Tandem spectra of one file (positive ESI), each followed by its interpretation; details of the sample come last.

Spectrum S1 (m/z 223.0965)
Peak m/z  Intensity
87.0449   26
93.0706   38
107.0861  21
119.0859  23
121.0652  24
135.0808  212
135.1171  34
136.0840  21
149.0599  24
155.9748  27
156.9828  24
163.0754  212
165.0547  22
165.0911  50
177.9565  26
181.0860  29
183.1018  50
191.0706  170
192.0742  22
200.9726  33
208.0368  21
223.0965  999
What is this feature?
Ion formula C12H15O4+; adduct and structure open. (p = 1.00). RT = 448 s

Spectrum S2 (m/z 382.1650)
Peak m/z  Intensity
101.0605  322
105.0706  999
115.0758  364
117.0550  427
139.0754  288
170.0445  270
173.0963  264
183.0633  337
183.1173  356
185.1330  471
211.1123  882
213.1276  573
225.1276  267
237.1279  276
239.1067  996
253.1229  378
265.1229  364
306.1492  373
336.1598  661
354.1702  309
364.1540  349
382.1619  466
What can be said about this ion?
Ion formula probably C22H24NO5+. (p = 0.82). RT = 464 s

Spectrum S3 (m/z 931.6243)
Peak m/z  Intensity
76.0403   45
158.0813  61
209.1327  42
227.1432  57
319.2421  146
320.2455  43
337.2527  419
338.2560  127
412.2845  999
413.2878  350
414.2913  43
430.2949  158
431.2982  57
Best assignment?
Ion formula C52H87N2O12+; adduct and structure open. (p = 1.00). RT = 434 s.
Possible structures for C26H43NO6 [2M+H]+ (probability): glycocholic acid, CC(CCC(=O)NCC(=O)O)C1CCC2C3C(O)CC4CC(O)CCC4(C)C3CC(O)C12C, p=0.30 | none of these, p=0.70

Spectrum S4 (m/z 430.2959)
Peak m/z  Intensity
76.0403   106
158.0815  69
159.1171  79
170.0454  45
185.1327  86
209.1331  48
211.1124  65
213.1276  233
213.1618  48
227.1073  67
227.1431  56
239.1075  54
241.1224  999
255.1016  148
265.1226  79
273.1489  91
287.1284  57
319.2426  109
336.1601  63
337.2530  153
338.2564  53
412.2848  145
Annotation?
Ion formula C26H40NO4+; adduct and structure open. Likely class: Steroids and steroid derivatives. (p = 0.99). RT = 430 s

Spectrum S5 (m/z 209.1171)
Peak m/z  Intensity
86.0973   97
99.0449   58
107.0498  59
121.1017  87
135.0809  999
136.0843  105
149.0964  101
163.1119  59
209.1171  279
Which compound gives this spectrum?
Ion formula C12H17O3+; adduct and structure open. (p = 0.99). RT = 464 s

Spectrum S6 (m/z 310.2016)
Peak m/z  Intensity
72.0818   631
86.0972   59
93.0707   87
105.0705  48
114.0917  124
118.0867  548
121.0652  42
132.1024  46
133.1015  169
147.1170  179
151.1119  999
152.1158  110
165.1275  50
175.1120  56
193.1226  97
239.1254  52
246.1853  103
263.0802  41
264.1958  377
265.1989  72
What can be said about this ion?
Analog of JA-L-Ile (CCC=CCC1C(=O)CCC1CC(=O)NC(C(=O)O)C(C)CC); mass difference -14.0157, -CH2. (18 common, 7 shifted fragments) Likely C17H27NO4, observed as [M+H]+. Probably one CH2 fewer (demethylated form or lower homolog); the site is not known. Treat the relationship as a lead only. RT = 468 s

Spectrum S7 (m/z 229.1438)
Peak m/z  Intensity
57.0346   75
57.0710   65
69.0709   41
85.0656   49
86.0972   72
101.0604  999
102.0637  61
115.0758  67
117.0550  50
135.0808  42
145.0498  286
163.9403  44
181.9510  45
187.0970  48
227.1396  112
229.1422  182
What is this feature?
Likely formula C12H20O4 ([M+H]+, ion C12H21O4+). (p = 0.90). RT = 433 s

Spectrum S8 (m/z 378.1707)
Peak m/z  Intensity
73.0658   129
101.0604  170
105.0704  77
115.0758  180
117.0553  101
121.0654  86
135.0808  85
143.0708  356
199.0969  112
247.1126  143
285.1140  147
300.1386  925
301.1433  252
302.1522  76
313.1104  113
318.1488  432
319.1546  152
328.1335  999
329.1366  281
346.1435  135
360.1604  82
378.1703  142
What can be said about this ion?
Ion formula probably C23H24NO4+. (p = 0.82). RT = 432 s

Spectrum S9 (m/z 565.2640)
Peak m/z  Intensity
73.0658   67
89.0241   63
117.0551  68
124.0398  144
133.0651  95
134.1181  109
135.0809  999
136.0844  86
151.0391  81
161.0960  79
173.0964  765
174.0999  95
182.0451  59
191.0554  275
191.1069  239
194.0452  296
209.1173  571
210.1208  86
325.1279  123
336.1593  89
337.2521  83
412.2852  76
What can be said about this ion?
Likely formula C29H40O11 ([M+H]+, ion C29H41O11+). Likely class: Benzene and substituted derivatives. (p = 0.92). RT = 452 s

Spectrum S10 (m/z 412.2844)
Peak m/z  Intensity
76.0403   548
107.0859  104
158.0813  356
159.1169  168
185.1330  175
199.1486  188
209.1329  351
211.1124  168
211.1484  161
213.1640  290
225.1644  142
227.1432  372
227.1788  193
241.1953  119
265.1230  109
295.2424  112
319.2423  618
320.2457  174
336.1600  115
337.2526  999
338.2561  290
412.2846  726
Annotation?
Ion formula C26H38NO3+; adduct and structure open. This ion alone may not settle the call. (p = 0.98). RT = 433 s

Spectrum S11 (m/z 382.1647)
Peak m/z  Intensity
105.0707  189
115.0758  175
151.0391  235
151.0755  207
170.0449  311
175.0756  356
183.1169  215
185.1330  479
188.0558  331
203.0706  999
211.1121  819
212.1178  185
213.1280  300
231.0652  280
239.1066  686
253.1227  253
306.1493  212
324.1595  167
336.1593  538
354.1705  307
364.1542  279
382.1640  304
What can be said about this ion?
Ion formula probably C22H24NO5+. (p = 0.82). RT = 453 s

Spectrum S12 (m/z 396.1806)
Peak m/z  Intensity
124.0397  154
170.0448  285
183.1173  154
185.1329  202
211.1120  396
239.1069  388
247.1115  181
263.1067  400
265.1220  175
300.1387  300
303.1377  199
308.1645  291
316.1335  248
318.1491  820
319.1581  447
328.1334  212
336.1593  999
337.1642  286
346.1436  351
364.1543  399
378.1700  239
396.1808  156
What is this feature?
Ion formula C23H26NO5+; adduct and structure open. (p = 0.98). RT = 452 s

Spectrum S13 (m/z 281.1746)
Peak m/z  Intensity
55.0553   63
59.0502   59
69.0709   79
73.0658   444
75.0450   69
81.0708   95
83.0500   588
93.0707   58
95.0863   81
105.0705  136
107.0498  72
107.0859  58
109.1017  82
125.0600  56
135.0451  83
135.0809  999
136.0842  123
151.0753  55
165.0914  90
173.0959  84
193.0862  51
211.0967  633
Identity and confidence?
Likely formula C16H24O4 ([M+H]+, ion C16H25O4+). (p = 0.96). RT = 455 s

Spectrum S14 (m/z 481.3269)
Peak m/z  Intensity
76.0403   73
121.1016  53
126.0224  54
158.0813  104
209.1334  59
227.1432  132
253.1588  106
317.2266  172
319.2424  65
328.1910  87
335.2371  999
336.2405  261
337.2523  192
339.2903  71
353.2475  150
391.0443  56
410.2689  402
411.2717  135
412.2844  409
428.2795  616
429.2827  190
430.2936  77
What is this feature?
Likely formula C26H41NO6 ([M+NH4]+, ion C26H45N2O6+). Likely class: Steroids and steroid derivatives. (p = 0.98). RT = 454 s.
Possible structures for C26H41NO6 [M+NH4]+ (probability): 7-oxo-glycodeoxycholate, CC(CCC(=O)NCC(=O)O)C1CCC2C3C(=O)CC4CC(O)CCC4(C)C3CC(O)C12C, p=0.31 | none of these, p=0.69

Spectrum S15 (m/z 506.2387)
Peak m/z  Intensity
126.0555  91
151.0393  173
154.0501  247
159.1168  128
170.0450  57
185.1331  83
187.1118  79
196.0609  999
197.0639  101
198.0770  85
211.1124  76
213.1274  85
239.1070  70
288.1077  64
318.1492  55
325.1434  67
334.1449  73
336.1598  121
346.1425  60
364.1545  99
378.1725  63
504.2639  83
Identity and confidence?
Likely formula C26H35NO9 ([M+H]+, ion C26H36NO9+). (p = 0.97). RT = 450 s

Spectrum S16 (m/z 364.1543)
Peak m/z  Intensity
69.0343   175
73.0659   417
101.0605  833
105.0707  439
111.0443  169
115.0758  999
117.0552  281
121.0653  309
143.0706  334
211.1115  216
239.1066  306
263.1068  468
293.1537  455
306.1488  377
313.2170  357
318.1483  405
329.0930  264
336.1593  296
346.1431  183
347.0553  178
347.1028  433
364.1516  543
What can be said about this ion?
Ion formula C22H22NO4+; adduct and structure open. (p = 0.96). RT = 449 s

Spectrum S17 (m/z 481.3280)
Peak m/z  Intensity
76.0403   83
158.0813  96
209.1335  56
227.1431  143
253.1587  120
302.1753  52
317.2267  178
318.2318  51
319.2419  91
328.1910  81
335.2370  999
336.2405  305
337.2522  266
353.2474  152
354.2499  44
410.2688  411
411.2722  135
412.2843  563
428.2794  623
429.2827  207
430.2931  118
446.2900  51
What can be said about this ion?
Likely formula C26H41NO6 ([M+NH4]+, ion C26H45N2O6+). (p = 0.98). RT = 433 s.
Possible structures for C26H41NO6 [M+NH4]+ (probability): 7-oxo-glycodeoxycholate, CC(CCC(=O)NCC(=O)O)C1CCC2C3C(=O)CC4CC(O)CCC4(C)C3CC(O)C12C, p=0.31 | none of these, p=0.69

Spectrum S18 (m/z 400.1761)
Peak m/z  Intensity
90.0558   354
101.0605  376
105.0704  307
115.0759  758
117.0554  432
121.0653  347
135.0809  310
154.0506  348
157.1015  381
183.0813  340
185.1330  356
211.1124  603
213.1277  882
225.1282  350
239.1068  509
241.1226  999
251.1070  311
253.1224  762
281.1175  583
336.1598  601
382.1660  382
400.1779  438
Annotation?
Likely formula C22H25NO6 ([M+H]+, ion C22H26NO6+). (p = 0.76). RT = 430 s

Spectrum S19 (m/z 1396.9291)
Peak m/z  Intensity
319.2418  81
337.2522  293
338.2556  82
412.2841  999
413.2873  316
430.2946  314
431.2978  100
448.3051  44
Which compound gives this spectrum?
Unassigned. RT = 434 s

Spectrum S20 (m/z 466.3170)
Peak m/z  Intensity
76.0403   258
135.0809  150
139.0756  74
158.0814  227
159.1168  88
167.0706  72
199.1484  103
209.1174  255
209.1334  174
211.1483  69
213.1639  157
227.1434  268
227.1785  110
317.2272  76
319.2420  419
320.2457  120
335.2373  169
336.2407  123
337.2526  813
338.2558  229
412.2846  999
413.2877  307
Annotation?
C26H43NO6, [M+H]+: glycocholic acid or an isomer (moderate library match). CC(CCC(=O)NCC(=O)O)C1CCC2C3C(O)CC4CC(O)CCC4(C)C3CC(O)C12C. RT = 470 s

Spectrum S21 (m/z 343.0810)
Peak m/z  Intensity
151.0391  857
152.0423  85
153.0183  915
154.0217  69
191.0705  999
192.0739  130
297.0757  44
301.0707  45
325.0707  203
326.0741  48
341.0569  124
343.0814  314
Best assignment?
Likely formula C18H14O7 ([M+H]+, ion C18H15O7+). (p = 0.83). RT = 456 s

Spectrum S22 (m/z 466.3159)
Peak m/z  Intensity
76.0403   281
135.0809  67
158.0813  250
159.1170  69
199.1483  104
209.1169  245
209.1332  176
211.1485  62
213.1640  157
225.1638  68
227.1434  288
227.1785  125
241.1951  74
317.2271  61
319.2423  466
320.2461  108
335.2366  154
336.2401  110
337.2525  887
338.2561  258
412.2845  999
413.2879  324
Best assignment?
Formula C26H43NO6, ion [M+H]+. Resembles glycocholic acid (CC(CCC(=O)NCC(=O)O)C1CCC2C3C(O)CC4CC(O)CCC4(C)C3CC(O)C12C) but not peak for peak; possibly an isomer. RT = 448 s

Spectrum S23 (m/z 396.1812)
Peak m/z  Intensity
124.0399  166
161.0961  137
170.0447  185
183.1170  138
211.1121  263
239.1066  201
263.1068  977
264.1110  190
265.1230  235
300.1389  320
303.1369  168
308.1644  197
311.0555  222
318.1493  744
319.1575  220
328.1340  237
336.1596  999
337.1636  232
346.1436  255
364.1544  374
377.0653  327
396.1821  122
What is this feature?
Ion formula C23H26NO5+; adduct and structure open. (p = 0.98). RT = 431 s

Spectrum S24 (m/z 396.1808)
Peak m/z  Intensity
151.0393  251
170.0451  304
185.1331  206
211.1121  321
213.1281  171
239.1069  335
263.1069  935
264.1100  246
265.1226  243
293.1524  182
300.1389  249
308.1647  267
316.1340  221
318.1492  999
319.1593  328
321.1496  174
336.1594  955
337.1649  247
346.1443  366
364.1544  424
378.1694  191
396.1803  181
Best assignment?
Ion formula C23H26NO5+; adduct and structure open. (p = 0.98). RT = 462 s

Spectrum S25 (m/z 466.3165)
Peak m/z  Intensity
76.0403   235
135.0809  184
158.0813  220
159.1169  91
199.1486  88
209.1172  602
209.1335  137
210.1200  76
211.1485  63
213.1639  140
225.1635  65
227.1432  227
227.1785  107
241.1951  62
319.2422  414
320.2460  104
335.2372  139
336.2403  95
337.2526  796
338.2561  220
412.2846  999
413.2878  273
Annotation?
[M+H]+ of C26H43NO6. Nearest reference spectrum glycocholic acid, CC(CCC(=O)NCC(=O)O)C1CCC2C3C(O)CC4CC(O)CCC4(C)C3CC(O)C12C; the fit is partial, so an isomer is as likely. Could also be glycohyocholic acid (CC(CCC(=O)NCC(=O)O)C1CCC2C3C(O)C(O)C4CC(O)CCC4(C)C3CCC12C). RT = 459 s

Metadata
Sample origin: Fusarium fujikuroi
Acquired on: Q Exactive
Material: culture extract
Treatment: conditioned medium of R. solanacearum ΔrmyA mutant (no ralsolamycin)
Medium: low-nitrogen ICI medium (6 mM NH4NO3)
Dataset: Fusarium
